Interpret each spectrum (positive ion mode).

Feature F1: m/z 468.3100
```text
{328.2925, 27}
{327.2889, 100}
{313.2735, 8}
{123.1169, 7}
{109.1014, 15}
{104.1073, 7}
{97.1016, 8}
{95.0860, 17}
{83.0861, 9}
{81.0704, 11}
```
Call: Level 3: LPE 17:0 | C22H46NO7P | [M+H]+. Eluted at 309 s.
Peaks: 81.0704 C6H9+ | 83.0861 C6H11+ | 95.0860 C7H11+ | 97.1016 C7H13+ | 109.1014 C8H13+ | 123.1169 C9H15+ | 313.2735 C19H37O3+ loss of C3H10NO4P | 327.2889 C20H39O3+ loss of C2H8NO4P

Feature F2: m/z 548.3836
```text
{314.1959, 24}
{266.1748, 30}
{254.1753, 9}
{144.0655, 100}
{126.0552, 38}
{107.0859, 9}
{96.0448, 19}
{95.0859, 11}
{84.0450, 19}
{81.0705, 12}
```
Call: Likely formula C28H53NO9 ([M+H]+, ion C28H54NO9+). Confidence 0.94. Eluted at 310 s.
Peaks: 81.0705 C6H9+ | 84.0450 C4H6NO+ | 95.0859 C7H11+ | 96.0448 C5H6NO+ | 107.0859 C8H11+ | 126.0552 C6H8NO2+ | 144.0655 C6H10NO3+ | 254.1753 C14H24NO3+ | 266.1748 C15H24NO3+ | 314.1959 C16H28NO5+

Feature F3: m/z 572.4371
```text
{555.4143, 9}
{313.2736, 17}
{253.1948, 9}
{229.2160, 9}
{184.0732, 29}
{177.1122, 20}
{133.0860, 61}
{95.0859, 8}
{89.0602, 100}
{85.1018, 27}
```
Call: Likely formula C28H58O10 ([M+NH4]+, ion C28H62NO10+). Class: Organooxygen compounds. Confidence 0.94. Eluted at 311 s.
Structure candidates for C28H58O10 [M+NH4]+, most likely first: CCCCCCCCCCOCCOCCOCCOCCOCCOCCOCCOCCOCCO (0.49) | CC(C)CCCCCCCOCCOCCOCCOCCOCCOCCOCCOCCOCCO (0.05) | something else (0.46)
Peaks: 85.1018 C6H13+ | 89.0602 C4H9O2+ | 95.0859 C7H11+ | 177.1122 C8H17O4+ | 184.0732 C9H12O4+• | 229.2160 C14H29O2+ | 253.1948 C19H25+ | 313.2736 C19H37O3+ | 555.4143 C28H59O10+ loss of NH3

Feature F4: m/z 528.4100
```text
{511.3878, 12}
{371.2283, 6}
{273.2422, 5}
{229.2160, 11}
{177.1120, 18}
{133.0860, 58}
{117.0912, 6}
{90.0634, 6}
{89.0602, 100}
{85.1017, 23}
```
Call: Likely formula C26H54O9 ([M+NH4]+, ion C26H58NO9+). Class: Organooxygen compounds. Confidence 0.97. Eluted at 312 s.
Structure candidates for C26H54O9 [M+NH4]+, most likely first: CCCCCCCCCCOCCOCCOCCOCCOCCOCCOCCOCCO (0.46) | CC(C)CCCCCCCOCCOCCOCCOCCOCCOCCOCCOCCO (0.05) | something else (0.49)
Peaks: 85.1017 C6H13+ | 89.0602 C4H9O2+ | 117.0912 C6H13O2+ | 177.1120 C8H17O4+ | 229.2160 C14H29O2+ | 273.2422 C16H33O3+ | 371.2283 C16H35O9+ loss of C10H23N | 511.3878 C26H55O9+ loss of NH3

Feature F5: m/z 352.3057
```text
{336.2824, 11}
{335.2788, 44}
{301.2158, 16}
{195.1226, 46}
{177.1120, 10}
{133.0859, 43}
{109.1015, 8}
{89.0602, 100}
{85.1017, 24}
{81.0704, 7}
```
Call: Likely formula C18H38O5 ([M+NH4]+, ion C18H42NO5+). Class: Organooxygen compounds. Confidence 0.95. Eluted at 312 s.
Structure candidates for C18H38O5 [M+NH4]+, most likely first: 2-[2-[2-(2-decoxyethoxy)ethoxy]ethoxy]ethanol, CCCCCCCCCCOCCOCCOCCOCCO (0.37) | 2-[2-[2-[2-(8-methylnonoxy)ethoxy]ethoxy]ethoxy]ethanol, CC(C)CCCCCCCOCCOCCOCCOCCO (0.05) | something else (0.58)
Peaks: 81.0704 C6H9+ | 85.1017 C6H13+ | 109.1015 C8H13+ | 195.1226 C8H19O5+ loss of C10H23N | 335.2788 C18H39O5+ loss of NH3

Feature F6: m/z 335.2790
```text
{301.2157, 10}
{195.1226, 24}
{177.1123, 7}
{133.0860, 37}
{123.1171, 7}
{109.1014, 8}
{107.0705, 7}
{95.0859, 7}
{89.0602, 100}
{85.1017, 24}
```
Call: Likely formula C18H38O5 ([M+H]+, ion C18H39O5+). Class: Organooxygen compounds. Confidence 0.95. Eluted at 313 s.
Structure candidates for C18H38O5 [M+H]+, most likely first: 2-[2-[2-(2-decoxyethoxy)ethoxy]ethoxy]ethanol, CCCCCCCCCCOCCOCCOCCOCCO (0.30) | 2-[2-[2-[2-(3-methylnonoxy)ethoxy]ethoxy]ethoxy]ethanol, CCCCCCC(C)CCOCCOCCOCCOCCO (0.07) | 2-[2-[2-[2-(8-methylnonoxy)ethoxy]ethoxy]ethoxy]ethanol, CC(C)CCCCCCCOCCOCCOCCOCCO (0.06) | 2-[2-[2-[2-(7-methylnonoxy)ethoxy]ethoxy]ethoxy]ethanol, CCC(C)CCCCCCOCCOCCOCCOCCO (0.03) | something else (0.54)
Peaks: 85.1017 C6H13+ | 95.0859 C7H11+ | 107.0705 C4H11O3+ | 109.1014 C8H13+ | 123.1171 C9H15+ | 195.1226 C8H19O5+ loss of C10H20

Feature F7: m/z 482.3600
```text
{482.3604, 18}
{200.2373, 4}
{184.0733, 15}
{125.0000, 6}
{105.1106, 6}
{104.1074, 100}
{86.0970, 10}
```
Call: LPC O-16:0, C24H52NO6P, [M+H]+ (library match). Class: ether lysophosphatidylcholine. Eluted at 313 s.
Peaks: 86.0970 C5H12N+ | 104.1074 C5H14NO+ | 125.0000 C2H6O4P+ | 184.0733 C5H15NO4P+ | 482.3604 C24H53NO6P+ (precursor)

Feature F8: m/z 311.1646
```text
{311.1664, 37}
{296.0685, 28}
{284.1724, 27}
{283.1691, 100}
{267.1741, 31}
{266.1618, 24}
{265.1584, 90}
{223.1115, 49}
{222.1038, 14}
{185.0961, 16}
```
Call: The ion is C20H23O3+. Confidence 0.97. Eluted at 313 s.
Peaks: 185.0961 C13H13O+ loss of C7H10O2 | 222.1038 C16H14O+• | 223.1115 C16H15O+ loss of C4H8O2 | 265.1584 C19H21O+ loss of CH2O2 | 267.1741 C19H23O+ loss of CO2 | 283.1691 C19H23O2+ loss of CO | 311.1664 C20H23O3+ (precursor)

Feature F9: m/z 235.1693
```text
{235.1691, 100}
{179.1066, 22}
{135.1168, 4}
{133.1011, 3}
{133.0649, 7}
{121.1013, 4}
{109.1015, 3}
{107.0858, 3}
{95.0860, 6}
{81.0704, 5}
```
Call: Likely formula C15H22O2 ([M+H]+, ion C15H23O2+). Confidence 0.91. Eluted at 313 s.
Structure candidates for C15H22O2 [M+H]+, most likely first: 3,5-Di-tert-butylsalicylaldehyde, CC(C)(C)c1cc(C=O)c(O)c(C(C)(C)C)c1 (0.18) | 3,5-Ditert-butyl-4-hydroxybenzaldehyde, CC(C)(C)c1cc(C=O)cc(C(C)(C)C)c1O (0.16) | something else (0.66)
Peaks: 81.0704 C6H9+ loss of C9H14O2 | 95.0860 C7H11+ loss of C8H12O2 | 107.0858 C8H11+ loss of C7H12O2 | 109.1015 C8H13+ loss of C7H10O2 | 133.0649 C9H9O+ loss of C6H14O | 135.1168 C10H15+ loss of C5H8O2 | 179.1066 C11H15O2+ loss of C4H8 | 235.1691 C15H23O2+ (precursor)

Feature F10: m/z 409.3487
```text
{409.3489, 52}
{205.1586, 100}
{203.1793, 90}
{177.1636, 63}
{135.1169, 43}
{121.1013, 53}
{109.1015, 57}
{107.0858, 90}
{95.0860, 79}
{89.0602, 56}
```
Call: The ion is C29H45O+. Confidence 0.99. Eluted at 317 s.
Structure candidates for C29H44O [M+H]+, most likely first: 24-Norursa-3,12-dien-11-one, CC1=CCCC2(C)C1CCC1(C)C2C(=O)C=C2C3C(C)C(C)CCC3(C)CCC21C (0.16) | CC1(C)CCC2=C(C1)C1=CCC3C4(C)CCC(=O)C(C)(C)C4CCC3(C)C1(C)CC2 (in silico) (0.03) | something else (0.81)
Peaks: 95.0860 C7H11+ | 107.0858 C8H11+ | 109.1015 C8H13+ | 135.1169 C10H15+ | 177.1636 C13H21+ | 203.1793 C15H23+ | 205.1586 C14H21O+ | 409.3489 C29H45O+ (precursor)

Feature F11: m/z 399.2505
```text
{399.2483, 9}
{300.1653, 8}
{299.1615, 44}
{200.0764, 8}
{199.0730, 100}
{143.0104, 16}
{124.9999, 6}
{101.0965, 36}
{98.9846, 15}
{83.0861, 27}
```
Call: [M+H]+ of C18H39O7P. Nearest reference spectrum Tri(butoxyethyl)phosphate, C(C)CCOCCOP(=O)(OCCOCCCC)OCCOCCCC; the fit is partial, so an isomer is as likely. Belongs to Organic acids and derivatives > Organic phosphoric acids and derivatives. Eluted at 317 s.
Peaks: 83.0861 C6H11+ | 98.9846 H4O4P+ | 101.0965 C6H13O+ | 124.9999 C2H6O4P+ | 143.0104 C2H8O5P+ | 199.0730 C6H16O5P+ | 299.1615 C12H28O6P+ loss of C6H12O | 399.2483 C18H40O7P+ (precursor)

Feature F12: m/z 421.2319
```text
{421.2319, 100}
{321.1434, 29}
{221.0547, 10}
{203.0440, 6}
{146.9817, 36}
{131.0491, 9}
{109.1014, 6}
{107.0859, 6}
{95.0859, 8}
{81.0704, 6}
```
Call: Best structure, with high confidence: Tri(butoxyethyl)phosphate, CCCCOCCOP(=O)(OCCOCCCC)OCCOCCCC (C18H39O7P, [M+Na]+). Class: Organic phosphoric acids and derivatives. Confidence 1.00. Eluted at 318 s.
Structure candidates for C18H39O7P [M+Na]+, most likely first: Tri(butoxyethyl)phosphate, CCCCOCCOP(=O)(OCCOCCCC)OCCOCCCC (1.00) | something else (0.00)
Peaks: 81.0704 C6H9+ | 95.0859 C7H11+ | 107.0859 C8H11+ | 109.1014 C8H13+ | 131.0491 C9H7O+ | 146.9817 C2H5NaO4P+ | 203.0440 C6H13NaO4P+ | 221.0547 C6H15NaO5P+ | 321.1434 C12H27NaO6P+ loss of C6H12O | 421.2319 C18H39NaO7P+ (precursor)

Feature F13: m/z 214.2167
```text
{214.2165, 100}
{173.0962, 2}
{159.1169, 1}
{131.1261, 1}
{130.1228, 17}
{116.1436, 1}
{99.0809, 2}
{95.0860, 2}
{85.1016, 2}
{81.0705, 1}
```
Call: Likely formula C13H27NO ([M+H]+, ion C13H28NO+). Confidence 0.93. Eluted at 320 s.
Peaks: 81.0705 C6H9+ loss of C7H19NO | 85.1016 C6H13+ loss of C7H15NO | 95.0860 C7H11+ loss of C6H17NO | 99.0809 C6H11O+ loss of C7H17N | 116.1436 C7H18N+ loss of C6H10O | 130.1228 C7H16NO+ loss of C6H12 | 214.2165 C13H28NO+ (precursor)

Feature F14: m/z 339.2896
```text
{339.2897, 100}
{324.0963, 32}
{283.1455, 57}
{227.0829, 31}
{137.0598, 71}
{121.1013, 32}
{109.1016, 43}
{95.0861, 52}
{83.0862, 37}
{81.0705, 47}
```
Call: The ion is C21H39O3+. Confidence 0.99. Eluted at 321 s.
Peaks: 81.0705 C6H9+ | 83.0862 C6H11+ | 95.0861 C7H11+ | 109.1016 C8H13+ | 137.0598 C8H9O2+ | 339.2897 C21H39O3+ (precursor)

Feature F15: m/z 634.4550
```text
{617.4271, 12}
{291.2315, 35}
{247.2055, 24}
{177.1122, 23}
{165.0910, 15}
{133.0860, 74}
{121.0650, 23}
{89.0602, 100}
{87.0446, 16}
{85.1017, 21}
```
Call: [M+NH4]+ of C33H60O10. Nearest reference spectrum Nonoxynol-9, CCCCCCCCCc1ccc(OCCOCCOCCOCCOCCOCCOCCOCCOCCO)cc1; the fit is partial, so an isomer is as likely. Belongs to Phenol ethers. Eluted at 322 s.
Peaks: 85.1017 C6H13+ | 87.0446 C4H7O2+ | 89.0602 C4H9O2+ | 121.0650 C8H9O+ | 165.0910 C10H13O2+ | 177.1122 C8H17O4+ | 247.2055 C17H27O+ | 291.2315 C19H31O2+ | 617.4271 C33H61O10+ loss of NH3

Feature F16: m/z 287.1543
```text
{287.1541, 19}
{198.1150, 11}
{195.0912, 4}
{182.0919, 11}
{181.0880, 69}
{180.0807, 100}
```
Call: Likely formula C20H18N2 ([M+H]+, ion C20H19N2+). Confidence 0.72. Eluted at 323 s.
Peaks: 180.0807 C13H10N+ loss of C7H9N | 181.0880 C13H11N+• | 198.1150 C13H14N2+• | 287.1541 C20H19N2+ (precursor)

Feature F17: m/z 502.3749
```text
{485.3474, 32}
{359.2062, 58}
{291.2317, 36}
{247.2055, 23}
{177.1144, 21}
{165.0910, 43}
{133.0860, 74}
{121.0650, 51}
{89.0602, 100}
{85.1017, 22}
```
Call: The ion is C27H52NO7+. Class: Benzene and substituted derivatives. Confidence 1.00. Eluted at 325 s.
Peaks: 85.1017 C6H13+ | 121.0650 C8H9O+ | 165.0910 C10H13O2+ | 247.2055 C17H27O+ | 359.2062 C18H31O7+ loss of C9H21N | 485.3474 C27H49O7+ loss of NH3

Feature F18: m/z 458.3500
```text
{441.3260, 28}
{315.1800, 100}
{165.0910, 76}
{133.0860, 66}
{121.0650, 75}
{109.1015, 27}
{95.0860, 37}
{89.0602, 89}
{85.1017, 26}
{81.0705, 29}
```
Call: The ion is C25H48NO6+. Class: Benzene and substituted derivatives. Confidence 1.00. Eluted at 325 s.
Peaks: 81.0705 C6H9+ | 85.1017 C6H13+ | 95.0860 C7H11+ | 109.1015 C8H13+ | 121.0650 C8H9O+ | 165.0910 C10H13O2+ | 315.1800 C16H27O6+ loss of C9H21N

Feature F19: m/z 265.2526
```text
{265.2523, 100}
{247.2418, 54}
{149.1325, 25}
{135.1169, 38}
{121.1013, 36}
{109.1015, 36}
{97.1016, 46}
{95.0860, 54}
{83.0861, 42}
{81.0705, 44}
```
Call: The ion is C18H33O+. Class: Fatty Acyls. Confidence 1.00. Eluted at 325 s.
Peaks: 81.0705 C6H9+ loss of C12H24O | 83.0861 C6H11+ loss of C12H22O | 95.0860 C7H11+ loss of C11H22O | 97.1016 C7H13+ loss of C11H20O | 109.1015 C8H13+ loss of C10H20O | 135.1169 C10H15+ loss of C8H18O | 149.1325 C11H17+ loss of C7H16O | 247.2418 C18H31+ loss of H2O | 265.2523 C18H33O+ (precursor)

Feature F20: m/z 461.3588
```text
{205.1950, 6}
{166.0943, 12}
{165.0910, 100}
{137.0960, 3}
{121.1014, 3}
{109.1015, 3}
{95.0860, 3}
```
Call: The ion is C29H49O4+. Class: Prenol lipids. Confidence 0.98. Eluted at 326 s.
Peaks: 165.0910 C10H13O2+ | 205.1950 C15H25+

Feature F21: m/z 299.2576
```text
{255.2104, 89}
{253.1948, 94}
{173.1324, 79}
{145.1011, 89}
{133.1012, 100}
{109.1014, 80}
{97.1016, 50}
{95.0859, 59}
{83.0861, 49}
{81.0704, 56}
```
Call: The ion is C18H35O3+. Confidence 1.00. Eluted at 327 s.
Structure candidates for C18H34O3 [M+H]+, most likely first: 10-Oxooctadecanoic acid, CCCCCCCCC(=O)CCCCCCCCC(=O)O (0.09) | FA 18:1+1O, CCCCCCCCC1OC1CCCCCCCC(=O)O (0.06) | something else (0.85)
Peaks: 81.0704 C6H9+ | 83.0861 C6H11+ | 95.0859 C7H11+ | 97.1016 C7H13+ | 109.1014 C8H13+ loss of C10H22O3 | 145.1011 C11H13+ loss of C7H22O3

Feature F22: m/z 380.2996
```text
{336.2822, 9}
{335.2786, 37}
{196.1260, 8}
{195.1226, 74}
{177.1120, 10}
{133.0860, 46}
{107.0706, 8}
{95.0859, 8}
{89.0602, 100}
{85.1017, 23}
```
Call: Likely formula C19H38O6 ([M+NH4]+, ion C19H42NO6+). Class: Carboxylic acids and derivatives. Confidence 0.95. Eluted at 328 s.
Structure candidates for C19H38O6 [M+NH4]+, most likely first: CCCCCCCCCCOCCOCCOCCOCCOC=O (in silico) (0.18) | something else (0.82)
Peaks: 85.1017 C6H13+ | 89.0602 C4H9O2+ | 95.0859 C7H11+ | 107.0706 C4H11O3+ | 177.1120 C8H17O4+ | 195.1226 C8H19O5+ loss of C11H23NO | 335.2786 C18H39O5+ loss of CH3NO

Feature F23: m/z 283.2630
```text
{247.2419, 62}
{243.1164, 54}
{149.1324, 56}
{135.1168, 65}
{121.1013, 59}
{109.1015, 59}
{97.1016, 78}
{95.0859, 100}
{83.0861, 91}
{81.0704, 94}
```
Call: C18H34O2, [M+H]+: FA 18:1 or an isomer (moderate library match). Class: fatty acid. Eluted at 329 s.
Peaks: 81.0704 C6H9+ | 83.0861 C6H11+ | 95.0859 C7H11+ loss of C11H24O2 | 97.1016 C7H13+ loss of C11H22O2 | 109.1015 C8H13+ loss of C10H22O2 | 135.1168 C10H15+ loss of C8H20O2 | 149.1324 C11H17+ loss of C7H18O2 | 247.2419 C18H31+ loss of 2 H2O

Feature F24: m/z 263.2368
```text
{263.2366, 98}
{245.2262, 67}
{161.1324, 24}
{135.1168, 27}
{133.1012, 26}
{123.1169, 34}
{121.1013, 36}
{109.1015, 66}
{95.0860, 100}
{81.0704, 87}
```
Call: The ion is C18H31O+. Class: Fatty Acyls. May be an in-source fragment. Confidence 1.00. Eluted at 332 s.
Peaks: 81.0704 C6H9+ loss of C12H22O | 95.0860 C7H11+ loss of C11H20O | 109.1015 C8H13+ loss of C10H18O | 123.1169 C9H15+ loss of C9H16O | 135.1168 C10H15+ loss of C8H16O | 161.1324 C12H17+ loss of C6H14O | 245.2262 C18H29+ loss of H2O | 263.2366 C18H31O+ (precursor)

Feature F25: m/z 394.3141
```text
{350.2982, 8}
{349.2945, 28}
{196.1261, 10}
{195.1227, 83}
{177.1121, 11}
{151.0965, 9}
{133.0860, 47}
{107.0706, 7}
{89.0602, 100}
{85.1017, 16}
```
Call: Likely formula C20H40O6 ([M+NH4]+, ion C20H44NO6+). Class: Carboxylic acids and derivatives. Confidence 0.90. Eluted at 334 s.
Structure candidates for C20H40O6 [M+NH4]+, most likely first: CCCCCCCCCCCOCCOCCOCCOCCOC=O (in silico) (0.11) | CCCCCCCCC=COCCOCCOCCOCCOCCO (in silico) (0.03) | something else (0.86)
Peaks: 85.1017 C6H13+ | 89.0602 C4H9O2+ | 107.0706 C4H11O3+ | 151.0965 C6H15O4+ | 177.1121 C8H17O4+ | 195.1227 C8H19O5+ loss of C12H25NO | 349.2945 C19H41O5+ loss of CH3NO

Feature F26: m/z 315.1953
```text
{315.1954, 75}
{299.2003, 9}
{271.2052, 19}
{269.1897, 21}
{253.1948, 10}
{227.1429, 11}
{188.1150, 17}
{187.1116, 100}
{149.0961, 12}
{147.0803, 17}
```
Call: Level 3: C20H26O3 | [M+H]+ | 1,4a-dimethyl-9-oxo-7-propan-2-yl-3,4,10,10a-tetrahydro-2H-phenanthrene-1-carboxylic acid or isomer | CC(C)c1ccc2c(c1)C(=O)CC1C(C)(C(=O)O)CCCC21C. Compound class: Lipids and lipid-like molecules > Prenol lipids. Eluted at 339 s.
Peaks: 147.0803 C10H11O+ loss of C10H16O2 | 187.1116 C13H15O+ loss of C7H12O2 | 227.1429 C16H19O+ loss of C4H8O2 | 253.1948 C19H25+ loss of CH2O3 | 269.1897 C19H25O+ loss of CH2O2 | 271.2052 C19H27O+ loss of CO2 | 315.1954 C20H27O3+ (precursor)

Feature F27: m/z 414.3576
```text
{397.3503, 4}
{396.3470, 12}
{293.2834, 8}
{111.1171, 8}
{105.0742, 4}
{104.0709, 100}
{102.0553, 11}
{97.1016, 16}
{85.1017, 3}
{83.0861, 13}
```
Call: The ion is C24H48NO4+. Class: Carboxylic acids and derivatives. Confidence 1.00. Eluted at 341 s.
Peaks: 83.0861 C6H11+ | 97.1016 C7H13+ | 102.0553 C4H8NO2+ | 104.0709 C4H10NO2+ | 111.1171 C8H15+ | 293.2834 C20H37O+ loss of C4H11NO3 | 396.3470 C24H46NO3+ loss of H2O

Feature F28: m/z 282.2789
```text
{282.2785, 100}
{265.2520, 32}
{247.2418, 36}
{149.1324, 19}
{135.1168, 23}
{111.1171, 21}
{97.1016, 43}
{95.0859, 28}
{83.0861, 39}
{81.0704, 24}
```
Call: C18H35NO, seen as [M+H]+: FA 18:1 amide. Class: fatty acid amide. Eluted at 341 s.
Peaks: 81.0704 C6H9+ | 83.0861 C6H11+ loss of C12H25NO | 95.0859 C7H11+ loss of C11H25NO | 97.1016 C7H13+ loss of C11H23NO | 111.1171 C8H15+ loss of C10H21NO | 135.1168 C10H15+ loss of C8H21NO | 149.1324 C11H17+ loss of C7H19NO | 247.2418 C18H31+ loss of H2O + NH3 | 265.2520 C18H33O+ loss of NH3 | 282.2785 C18H36NO+ (precursor)

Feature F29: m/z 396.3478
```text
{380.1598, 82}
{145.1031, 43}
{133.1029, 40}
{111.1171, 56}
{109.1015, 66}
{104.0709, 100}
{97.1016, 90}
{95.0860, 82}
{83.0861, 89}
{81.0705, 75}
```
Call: The ion is C24H46NO3+. Confidence 1.00. Eluted at 341 s.
Peaks: 81.0705 C6H9+ | 83.0861 C6H11+ | 95.0860 C7H11+ | 97.1016 C7H13+ | 109.1015 C8H13+ | 111.1171 C8H15+

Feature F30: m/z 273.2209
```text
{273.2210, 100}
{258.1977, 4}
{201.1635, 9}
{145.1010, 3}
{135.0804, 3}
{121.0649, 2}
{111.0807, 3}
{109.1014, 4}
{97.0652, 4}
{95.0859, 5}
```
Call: Likely formula C19H28O ([M+H]+, ion C19H29O+). Confidence 0.90. Eluted at 342 s.
Peaks: 95.0859 C7H11+ loss of C12H18O | 97.0652 C6H9O+ loss of C13H20 | 109.1014 C8H13+ loss of C11H16O | 111.0807 C7H11O+ loss of C12H18 | 121.0649 C8H9O+ loss of C11H20 | 135.0804 C9H11O+ loss of C10H18 | 145.1010 C11H13+ loss of C8H16O | 201.1635 C15H21+ loss of C4H8O | 258.1977 C18H26O+• | 273.2210 C19H29O+ (precursor)

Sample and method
Organism listed for the study: Homo sapiens
Acquired on: Q Exactive
Preparation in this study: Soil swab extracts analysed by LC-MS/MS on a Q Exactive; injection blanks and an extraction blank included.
Treatment: corpse decomposition
Setting: pine forest
Health: pre rupture
Time: 0 days since placement
Material: soil beneath corpse left hip
Study: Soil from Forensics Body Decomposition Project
Tags: Corpse, Swab, Decomposition
MassIVE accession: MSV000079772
